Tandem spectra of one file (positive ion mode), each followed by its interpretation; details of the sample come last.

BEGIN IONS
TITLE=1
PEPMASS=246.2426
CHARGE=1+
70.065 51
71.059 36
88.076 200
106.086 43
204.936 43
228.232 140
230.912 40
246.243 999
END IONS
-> Composition C14H32NO2+; not identified further. Estimated probability 1.00. Observed at 4.1 min.
Fragment ions: 228.232 = C14H30NO+ (loss of H2O); 246.243 = C14H32NO2+ precursor

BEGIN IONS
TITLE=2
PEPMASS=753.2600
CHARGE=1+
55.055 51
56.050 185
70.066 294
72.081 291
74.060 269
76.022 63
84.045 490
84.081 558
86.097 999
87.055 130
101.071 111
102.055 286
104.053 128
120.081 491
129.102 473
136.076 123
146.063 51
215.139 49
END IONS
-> The ion is best explained as C27H49N2O20S+. Observed at 4.3 min.
Fragment ions: 55.055 = C4H7+; 56.050 = C3H6N+; 70.066 = C4H8N+; 72.081 = C4H10N+; 74.060 = C3H8NO+; 76.022 = C2H6NS+; 84.045 = C4H6NO+; 84.081 = C5H10N+; 86.097 = C5H12N+; 87.055 = C3H7N2O+; 101.071 = C4H9N2O+; 102.055 = C4H8NO2+; 104.053 = C4H10NS+; 120.081 = C8H10N+; 129.102 = C6H13N2O+; 136.076 = C8H10NO+; 146.063 = C6H12NOS+; 215.139 = C10H19N2O3+

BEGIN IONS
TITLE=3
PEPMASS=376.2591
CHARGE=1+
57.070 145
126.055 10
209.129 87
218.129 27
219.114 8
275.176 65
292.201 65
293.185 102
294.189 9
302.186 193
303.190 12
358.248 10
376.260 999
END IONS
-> Composition C21H34N3O3+; not identified further. Likely class: Benzene and substituted derivatives. Estimated probability 0.93. Observed at 5.2 min.
Fragment ions: 57.070 = C4H9+; 126.055 = C6H8NO2+; 209.129 = C11H17N2O2+ (loss of C10H17NO); 218.129 = C12H16N3O+ (loss of C9H18O2); 219.114 = C12H15N2O2+ (loss of C9H19NO); 275.176 = C16H23N2O2+ (loss of C5H11NO); 292.201 = C16H26N3O2+ (loss of C5H8O); 293.185 = C16H25N2O3+ (loss of C5H9N); 302.186 = C17H24N3O2+ (loss of C4H10O); 358.248 = C21H32N3O2+ (loss of H2O); 376.260 = C21H34N3O3+ precursor

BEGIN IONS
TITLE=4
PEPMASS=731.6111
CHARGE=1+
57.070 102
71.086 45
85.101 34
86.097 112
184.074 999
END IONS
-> Composition C41H84N2O6P+; not identified further. Likely class: Sphingolipids. Estimated probability 1.00. Observed at 8.8 min.
Fragment ions: 57.070 = C4H9+; 71.086 = C5H11+; 86.097 = C5H12N+; 184.074 = C5H15NO4P+

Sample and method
Organism or sample type: Mus musculus
Mass spectrometer: Q Exactive
Study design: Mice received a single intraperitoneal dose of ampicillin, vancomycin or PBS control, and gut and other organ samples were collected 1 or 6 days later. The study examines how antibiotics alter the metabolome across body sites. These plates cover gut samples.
This injection: material: esophagus; extract: methanol-water (1:1); method: reverse phase C18, positive ESI, Q Exactive
Data set: ABX 3D Mouse Plates 1-16
Tags: 3DMouse
Repository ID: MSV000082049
